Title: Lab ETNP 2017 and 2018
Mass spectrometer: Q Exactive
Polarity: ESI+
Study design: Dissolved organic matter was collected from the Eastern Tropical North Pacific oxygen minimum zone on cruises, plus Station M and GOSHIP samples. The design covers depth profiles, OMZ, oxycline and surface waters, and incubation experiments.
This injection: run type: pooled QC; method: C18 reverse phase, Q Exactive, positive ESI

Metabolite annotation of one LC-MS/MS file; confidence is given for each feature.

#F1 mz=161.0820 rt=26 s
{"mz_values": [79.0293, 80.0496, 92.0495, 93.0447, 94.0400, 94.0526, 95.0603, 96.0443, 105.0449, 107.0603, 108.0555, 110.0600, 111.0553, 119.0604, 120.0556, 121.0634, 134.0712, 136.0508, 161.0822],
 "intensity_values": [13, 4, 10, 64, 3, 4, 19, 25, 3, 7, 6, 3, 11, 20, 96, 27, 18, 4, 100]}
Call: The ion is C8H9N4+.
Assigned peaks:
- m/z 161.0822 C8H9N4+ (precursor)
- m/z 134.0712 C7H8N3+ (loss of HCN)
- m/z 121.0634 C6H7N3+•
- m/z 120.0556 C6H6N3+ (loss of C2H3N)
- m/z 119.0604 C7H7N2+ (loss of CH2N2)
- m/z 108.0555 C5H6N3+ (loss of C3H3N)
- m/z 107.0603 C6H7N2+ (loss of C2H2N2)
- m/z 95.0603 C5H7N2+ (loss of C3H2N2)
- m/z 93.0447 C5H5N2+ (loss of C3H4N2)
- m/z 92.0495 C6H6N+ (loss of C2H3N3)
- m/z 80.0496 C5H6N+ (loss of C3H3N3)
- m/z 79.0293 C4H3N2+ (loss of C4H6N2)

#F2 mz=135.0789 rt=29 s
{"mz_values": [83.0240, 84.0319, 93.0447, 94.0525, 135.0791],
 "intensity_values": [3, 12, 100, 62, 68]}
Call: No annotation.

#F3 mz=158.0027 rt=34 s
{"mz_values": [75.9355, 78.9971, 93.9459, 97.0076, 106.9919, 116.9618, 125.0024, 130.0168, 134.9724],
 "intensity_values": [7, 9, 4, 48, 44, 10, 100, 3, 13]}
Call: Unassigned.

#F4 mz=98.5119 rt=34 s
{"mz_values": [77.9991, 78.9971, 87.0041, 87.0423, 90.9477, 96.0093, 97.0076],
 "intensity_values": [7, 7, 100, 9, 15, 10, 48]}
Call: No annotation.

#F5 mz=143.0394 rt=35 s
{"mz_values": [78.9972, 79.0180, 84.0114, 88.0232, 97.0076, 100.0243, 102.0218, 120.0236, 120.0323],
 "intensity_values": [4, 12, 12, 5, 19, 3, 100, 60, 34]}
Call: Not annotated.

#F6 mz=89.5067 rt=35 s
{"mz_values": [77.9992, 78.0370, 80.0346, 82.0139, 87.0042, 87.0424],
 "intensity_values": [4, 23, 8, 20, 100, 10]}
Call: Unassigned.

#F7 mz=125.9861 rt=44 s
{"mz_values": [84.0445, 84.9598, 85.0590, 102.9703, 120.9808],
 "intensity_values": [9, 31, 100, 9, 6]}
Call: No confident match or formula.

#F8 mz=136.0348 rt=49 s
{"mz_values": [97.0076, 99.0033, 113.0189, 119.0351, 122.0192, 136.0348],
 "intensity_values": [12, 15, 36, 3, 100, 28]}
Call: Not annotated.

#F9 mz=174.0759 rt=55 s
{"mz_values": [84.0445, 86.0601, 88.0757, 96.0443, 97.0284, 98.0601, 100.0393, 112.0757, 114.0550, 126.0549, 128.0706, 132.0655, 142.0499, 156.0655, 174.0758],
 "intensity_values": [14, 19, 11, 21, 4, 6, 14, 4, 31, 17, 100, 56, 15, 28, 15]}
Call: Ion C7H12NO4+, likely [M+H]+ of C7H11NO4; structure open.
Assigned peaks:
- m/z 174.0758 C7H12NO4+ (precursor)
- m/z 156.0655 C7H10NO3+ (loss of H2O)
- m/z 142.0499 C6H8NO3+ (loss of CH4O)
- m/z 132.0655 C5H10NO3+ (loss of C2H2O)
- m/z 128.0706 C6H10NO2+ (loss of CH2O2)
- m/z 126.0549 C6H8NO2+ (loss of CH4O2)
- m/z 114.0550 C5H8NO2+ (loss of C2H4O2)
- m/z 100.0393 C4H6NO2+ (loss of C3H6O2)
- m/z 98.0601 C5H8NO+ (loss of C2H4O3)
- m/z 97.0284 C5H5O2+ (loss of C2H7NO2)
- m/z 96.0443 C5H6NO+ (loss of C2H6O3)
- m/z 88.0757 C4H10NO+ (loss of C3H2O3)
- m/z 86.0601 C4H8NO+ (loss of C3H4O3)
- m/z 84.0445 C4H6NO+ (loss of C3H6O3)

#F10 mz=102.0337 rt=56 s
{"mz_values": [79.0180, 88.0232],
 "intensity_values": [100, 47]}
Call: No confident match or formula.

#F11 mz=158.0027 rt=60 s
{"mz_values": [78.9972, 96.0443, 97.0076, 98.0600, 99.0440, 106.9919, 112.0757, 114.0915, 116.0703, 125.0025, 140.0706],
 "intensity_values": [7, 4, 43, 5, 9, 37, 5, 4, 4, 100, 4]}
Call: Unknown.

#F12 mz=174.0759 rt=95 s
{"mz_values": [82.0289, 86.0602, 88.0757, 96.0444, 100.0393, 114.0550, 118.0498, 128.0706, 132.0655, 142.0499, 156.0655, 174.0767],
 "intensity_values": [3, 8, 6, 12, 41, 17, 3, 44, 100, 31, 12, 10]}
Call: Ion C7H12NO4+, likely [M+H]+ of C7H11NO4; structure open. Likely class: Carboxylic acids and derivatives.
Assigned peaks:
- m/z 174.0767 C7H12NO4+ (precursor)
- m/z 156.0655 C7H10NO3+ (loss of H2O)
- m/z 142.0499 C6H8NO3+ (loss of CH4O)
- m/z 132.0655 C5H10NO3+ (loss of C2H2O)
- m/z 128.0706 C6H10NO2+ (loss of CH2O2)
- m/z 114.0550 C5H8NO2+ (loss of C2H4O2)
- m/z 100.0393 C4H6NO2+ (loss of C3H6O2)
- m/z 96.0444 C5H6NO+ (loss of C2H6O3)
- m/z 88.0757 C4H10NO+ (loss of C3H2O3)
- m/z 86.0602 C4H8NO+ (loss of C3H4O3)

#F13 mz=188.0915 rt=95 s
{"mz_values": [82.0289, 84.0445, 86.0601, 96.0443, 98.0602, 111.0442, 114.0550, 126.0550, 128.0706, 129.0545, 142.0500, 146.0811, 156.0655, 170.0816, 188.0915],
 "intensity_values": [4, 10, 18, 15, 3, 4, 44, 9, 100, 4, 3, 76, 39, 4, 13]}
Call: The ion is C8H14NO4+. Likely class: Organooxygen compounds.
Assigned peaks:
- m/z 188.0915 C8H14NO4+ (precursor)
- m/z 156.0655 C7H10NO3+ (loss of CH4O)
- m/z 146.0811 C6H12NO3+ (loss of C2H2O)
- m/z 129.0545 C6H9O3+ (loss of C2H5NO)
- m/z 128.0706 C6H10NO2+ (loss of C2H4O2)
- m/z 126.0550 C6H8NO2+ (loss of C2H6O2)
- m/z 114.0550 C5H8NO2+ (loss of C3H6O2)
- m/z 96.0443 C5H6NO+ (loss of C3H8O3)
- m/z 86.0601 C4H8NO+
- m/z 84.0445 C4H6NO+
- m/z 82.0289 C4H4NO+

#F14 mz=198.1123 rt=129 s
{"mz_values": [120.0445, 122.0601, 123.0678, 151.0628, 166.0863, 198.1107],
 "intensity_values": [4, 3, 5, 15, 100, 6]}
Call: Ion C10H16NO3+, likely [M+H]+ of C10H15NO3; structure open.
Assigned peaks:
- m/z 198.1107 C10H16NO3+ (precursor)
- m/z 166.0863 C9H12NO2+ (loss of CH4O)
- m/z 151.0628 C8H9NO2+•
- m/z 120.0445 C7H6NO+ (loss of C3H10O2)

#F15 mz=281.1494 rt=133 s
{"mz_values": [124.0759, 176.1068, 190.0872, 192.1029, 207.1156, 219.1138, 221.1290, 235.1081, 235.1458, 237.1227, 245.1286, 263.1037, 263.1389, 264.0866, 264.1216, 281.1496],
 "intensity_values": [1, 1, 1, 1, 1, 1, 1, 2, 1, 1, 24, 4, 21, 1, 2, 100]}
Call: The ion is C14H21N2O4+.
Assigned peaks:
- m/z 281.1496 C14H21N2O4+ (precursor)
- m/z 263.1389 C14H19N2O3+ (loss of H2O)
- m/z 245.1286 C14H17N2O2+ (loss of 2 H2O)
- m/z 235.1081 C12H15N2O3+ (loss of C2H6O)
- m/z 221.1290 C12H17N2O2+ (loss of C2H4O2)
Candidates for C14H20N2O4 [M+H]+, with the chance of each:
- NCCCC(NC(Cc1ccccc1)C(=O)O)C(=O)O: 0.16
- 2,5-bis(propylamino)terephthalic acid, CCCNc1cc(C(=O)O)c(NCCC)cc1C(=O)O: 0.09
- not listed: 0.75

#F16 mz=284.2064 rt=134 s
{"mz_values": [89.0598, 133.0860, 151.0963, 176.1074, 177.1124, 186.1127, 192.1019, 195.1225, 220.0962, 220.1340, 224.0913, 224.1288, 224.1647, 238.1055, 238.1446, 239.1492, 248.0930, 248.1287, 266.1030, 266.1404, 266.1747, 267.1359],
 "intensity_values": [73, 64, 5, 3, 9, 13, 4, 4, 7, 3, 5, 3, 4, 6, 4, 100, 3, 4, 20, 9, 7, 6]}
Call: Ion C12H30NO6+, likely [M+NH4]+ of C12H26O6; structure open. Likely class: Organooxygen compounds.
Assigned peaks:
- m/z 239.1492 C10H23O6+ (loss of C2H7N)
- m/z 186.1127 C9H16NO3+ (loss of C3H14O3)
- m/z 151.0963 C6H15O4+
- m/z 133.0860 C6H13O3+
- m/z 89.0598 C4H9O2+
Candidates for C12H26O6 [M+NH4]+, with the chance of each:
- 3,6,9,12,15-Pentaoxaheptadecan-1-ol, CCOCCOCCOCCOCCOCCO: 0.41
- not listed: 0.59

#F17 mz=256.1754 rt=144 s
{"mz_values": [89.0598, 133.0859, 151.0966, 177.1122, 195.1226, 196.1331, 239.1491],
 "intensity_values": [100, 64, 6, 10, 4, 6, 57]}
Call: Best structure, with high confidence: pentaethylene glycol, OCCOCCOCCOCCOCCO (C10H22O6, [M+NH4]+). Likely class: Organooxygen compounds.
Assigned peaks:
- m/z 239.1491 C10H23O6+ (loss of NH3)
- m/z 195.1226 C8H19O5+ (loss of C2H7NO)
- m/z 177.1122 C8H17O4+ (loss of C2H9NO2)
- m/z 151.0966 C6H15O4+
- m/z 133.0859 C6H13O3+
- m/z 89.0598 C4H9O2+
Candidates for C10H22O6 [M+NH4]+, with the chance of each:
- pentaethylene glycol, OCCOCCOCCOCCOCCO: 0.91
- not listed: 0.09

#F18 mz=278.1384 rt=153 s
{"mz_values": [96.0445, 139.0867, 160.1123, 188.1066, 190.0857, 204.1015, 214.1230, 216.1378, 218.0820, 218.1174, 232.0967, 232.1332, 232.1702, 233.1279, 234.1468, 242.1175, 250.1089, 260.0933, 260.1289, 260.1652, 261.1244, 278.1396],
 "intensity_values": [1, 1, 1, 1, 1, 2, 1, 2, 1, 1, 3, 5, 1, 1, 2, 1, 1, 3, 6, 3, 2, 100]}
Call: The ion is C15H20NO4+.
Assigned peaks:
- m/z 278.1396 C15H20NO4+ (precursor)
- m/z 260.1289 C15H18NO3+ (loss of H2O)
- m/z 242.1175 C15H16NO2+ (loss of 2 H2O)
- m/z 232.1332 C14H18NO2+ (loss of CH2O2)
- m/z 232.0967 C13H14NO3+ (loss of C2H6O)
- m/z 218.1174 C13H16NO2+ (loss of C2H4O2)
- m/z 218.0820 C12H12NO3+ (loss of C3H8O)
- m/z 216.1378 C14H18NO+ (loss of CH2O3)
- m/z 214.1230 C14H16NO+ (loss of CH2O2 + H2O)
- m/z 204.1015 C12H14NO2+ (loss of C3H6O2)
- m/z 190.0857 C11H12NO2+ (loss of C4H8O2)
- m/z 188.1066 C12H14NO+ (loss of C3H6O3)
- m/z 160.1123 C11H14N+
- m/z 96.0445 C5H6NO+

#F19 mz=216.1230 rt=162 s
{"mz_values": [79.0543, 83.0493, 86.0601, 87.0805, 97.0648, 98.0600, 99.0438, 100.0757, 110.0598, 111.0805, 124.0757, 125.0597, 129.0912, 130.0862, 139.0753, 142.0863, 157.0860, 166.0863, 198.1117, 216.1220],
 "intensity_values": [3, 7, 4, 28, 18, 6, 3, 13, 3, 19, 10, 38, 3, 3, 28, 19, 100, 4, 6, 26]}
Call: The ion is C10H18NO4+.
Assigned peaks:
- m/z 216.1220 C10H18NO4+ (precursor)
- m/z 198.1117 C10H16NO3+ (loss of H2O)
- m/z 157.0860 C8H13O3+ (loss of C2H5NO)
- m/z 142.0863 C7H12NO2+ (loss of C3H6O2)
- m/z 139.0753 C8H11O2+ (loss of C2H7NO2)
- m/z 125.0597 C7H9O2+ (loss of C3H9NO2)
- m/z 124.0757 C7H10NO+ (loss of C3H8O3)
- m/z 111.0805 C7H11O+
- m/z 100.0757 C5H10NO+
- m/z 98.0600 C5H8NO+
- m/z 97.0648 C6H9O+
- m/z 87.0805 C5H11O+
- m/z 83.0493 C5H7O+

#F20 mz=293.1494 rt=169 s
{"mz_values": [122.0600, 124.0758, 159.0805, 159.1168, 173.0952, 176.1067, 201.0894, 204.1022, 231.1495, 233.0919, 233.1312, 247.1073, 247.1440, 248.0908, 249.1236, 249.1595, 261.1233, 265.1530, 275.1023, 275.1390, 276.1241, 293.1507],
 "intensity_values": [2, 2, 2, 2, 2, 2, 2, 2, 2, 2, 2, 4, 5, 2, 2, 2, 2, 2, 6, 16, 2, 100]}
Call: The ion is C15H21N2O4+.
Assigned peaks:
- m/z 293.1507 C15H21N2O4+ (precursor)
- m/z 275.1390 C15H19N2O3+ (loss of H2O)
- m/z 261.1233 C14H17N2O3+ (loss of CH4O)
- m/z 249.1595 C14H21N2O2+ (loss of CO2)
- m/z 249.1236 C13H17N2O3+ (loss of C2H4O)
- m/z 248.0908 C13H14NO4+ (loss of C2H7N)
- m/z 247.1440 C14H19N2O2+ (loss of CH2O2)
- m/z 247.1073 C13H15N2O3+ (loss of C2H6O)
- m/z 233.0919 C12H13N2O3+ (loss of C3H8O)
- m/z 231.1495 C14H19N2O+ (loss of CH2O3)
- m/z 204.1022 C12H14NO2+ (loss of C3H7NO2)
- m/z 176.1067 C11H14NO+
- m/z 173.0952 C12H13O+
- m/z 159.1168 C12H15+
- m/z 159.0805 C11H11O+
- m/z 124.0758 C7H10NO+
- m/z 122.0600 C7H8NO+

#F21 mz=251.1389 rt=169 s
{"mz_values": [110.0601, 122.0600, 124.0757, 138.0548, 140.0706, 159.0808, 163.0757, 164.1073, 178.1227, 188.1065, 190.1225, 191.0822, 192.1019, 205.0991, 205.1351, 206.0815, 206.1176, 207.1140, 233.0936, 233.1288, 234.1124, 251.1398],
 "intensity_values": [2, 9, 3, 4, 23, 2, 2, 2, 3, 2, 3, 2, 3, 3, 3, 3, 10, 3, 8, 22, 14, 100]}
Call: The ion is C13H19N2O3+.
Assigned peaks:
- m/z 251.1398 C13H19N2O3+ (precursor)
- m/z 234.1124 C13H16NO3+ (loss of NH3)
- m/z 233.1288 C13H17N2O2+ (loss of H2O)
- m/z 206.1176 C12H16NO2+ (loss of CH3NO)
- m/z 206.0815 C11H12NO3+ (loss of C2H7N)
- m/z 192.1019 C11H14NO2+ (loss of C2H5NO)
- m/z 191.0822 C10H11N2O2+ (loss of C3H8O)
- m/z 190.1225 C12H16NO+ (loss of CH3NO2)
- m/z 188.1065 C12H14NO+ (loss of CH5NO2)
- m/z 178.1227 C11H16NO+ (loss of C2H3NO2)
- m/z 164.1073 C10H14NO+ (loss of C3H5NO2)
- m/z 163.0757 C10H11O2+ (loss of C3H8N2O)
- m/z 159.0808 C11H11O+ (loss of C2H8N2O2)
- m/z 140.0706 C7H10NO2+
- m/z 138.0548 C7H8NO2+
- m/z 124.0757 C7H10NO+
- m/z 122.0600 C7H8NO+
- m/z 110.0601 C6H8NO+

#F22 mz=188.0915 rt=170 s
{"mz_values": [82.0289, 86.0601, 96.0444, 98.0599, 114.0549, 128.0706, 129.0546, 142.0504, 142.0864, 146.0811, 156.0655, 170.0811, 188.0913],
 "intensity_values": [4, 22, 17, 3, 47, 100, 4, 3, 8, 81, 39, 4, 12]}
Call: The ion is C8H14NO4+. Likely class: Organooxygen compounds.
Assigned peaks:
- m/z 188.0913 C8H14NO4+ (precursor)
- m/z 156.0655 C7H10NO3+ (loss of CH4O)
- m/z 146.0811 C6H12NO3+ (loss of C2H2O)
- m/z 142.0864 C7H12NO2+ (loss of CH2O2)
- m/z 129.0546 C6H9O3+ (loss of C2H5NO)
- m/z 128.0706 C6H10NO2+ (loss of C2H4O2)
- m/z 114.0549 C5H8NO2+ (loss of C3H6O2)
- m/z 96.0444 C5H6NO+ (loss of C3H8O3)
- m/z 86.0601 C4H8NO+
- m/z 82.0289 C4H4NO+

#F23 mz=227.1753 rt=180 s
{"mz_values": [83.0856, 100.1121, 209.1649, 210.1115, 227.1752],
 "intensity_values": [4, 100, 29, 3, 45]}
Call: The ion is C12H23N2O2+.
Assigned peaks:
- m/z 227.1752 C12H23N2O2+ (precursor)
- m/z 209.1649 C12H21N2O+ (loss of H2O)
- m/z 100.1121 C6H14N+
- m/z 83.0856 C6H11+

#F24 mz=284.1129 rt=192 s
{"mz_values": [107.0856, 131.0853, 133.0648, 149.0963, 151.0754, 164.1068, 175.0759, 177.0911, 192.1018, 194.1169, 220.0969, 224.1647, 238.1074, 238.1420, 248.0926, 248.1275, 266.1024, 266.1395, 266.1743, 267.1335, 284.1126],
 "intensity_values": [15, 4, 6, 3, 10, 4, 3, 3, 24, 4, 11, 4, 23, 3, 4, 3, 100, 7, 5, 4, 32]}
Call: Ion C13H18NO6+, likely [M+H]+ of C13H17NO6; structure open.
Assigned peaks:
- m/z 284.1126 C13H18NO6+ (precursor)
- m/z 266.1024 C13H16NO5+ (loss of H2O)
- m/z 248.0926 C13H14NO4+ (loss of 2 H2O)
- m/z 238.1074 C12H16NO4+ (loss of CH2O2)
- m/z 220.0969 C12H14NO3+ (loss of CH2O2 + H2O)
- m/z 192.1018 C11H14NO2+ (loss of C2H4O4)
- m/z 151.0754 C9H11O2+
- m/z 133.0648 C9H9O+
- m/z 107.0856 C8H11+

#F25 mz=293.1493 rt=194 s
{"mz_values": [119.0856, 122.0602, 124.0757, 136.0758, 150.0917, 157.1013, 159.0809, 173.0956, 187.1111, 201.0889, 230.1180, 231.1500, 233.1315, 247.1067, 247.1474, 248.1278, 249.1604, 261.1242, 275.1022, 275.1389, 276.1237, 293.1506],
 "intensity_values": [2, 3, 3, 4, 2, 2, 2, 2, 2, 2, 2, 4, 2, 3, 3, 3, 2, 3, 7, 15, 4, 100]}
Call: The ion is C15H21N2O4+.
Assigned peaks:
- m/z 293.1506 C15H21N2O4+ (precursor)
- m/z 276.1237 C15H18NO4+ (loss of NH3)
- m/z 275.1389 C15H19N2O3+ (loss of H2O)
- m/z 261.1242 C14H17N2O3+ (loss of CH4O)
- m/z 249.1604 C14H21N2O2+ (loss of CO2)
- m/z 248.1278 C14H18NO3+ (loss of CH3NO)
- m/z 247.1067 C13H15N2O3+ (loss of C2H6O)
- m/z 231.1500 C14H19N2O+ (loss of CH2O3)
- m/z 230.1180 C14H16NO2+ (loss of CH5NO2)
- m/z 187.1111 C13H15O+
- m/z 173.0956 C12H13O+
- m/z 159.0809 C11H11O+
- m/z 157.1013 C12H13+
- m/z 150.0917 C9H12NO+
- m/z 136.0758 C8H10NO+
- m/z 124.0757 C7H10NO+
- m/z 122.0602 C7H8NO+
- m/z 119.0856 C9H11+
Candidates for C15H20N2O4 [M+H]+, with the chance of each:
- Epiderstatin, CC1CC(C)C(O)=NC1=CC(=O)CC1CC(=O)N=C(O)C1: 0.07
- Bripiodionen, CC(C)C1OC(=C2C(=O)C(CC(N)=O)N=C2O)C=CC1C: 0.06
- not listed: 0.87
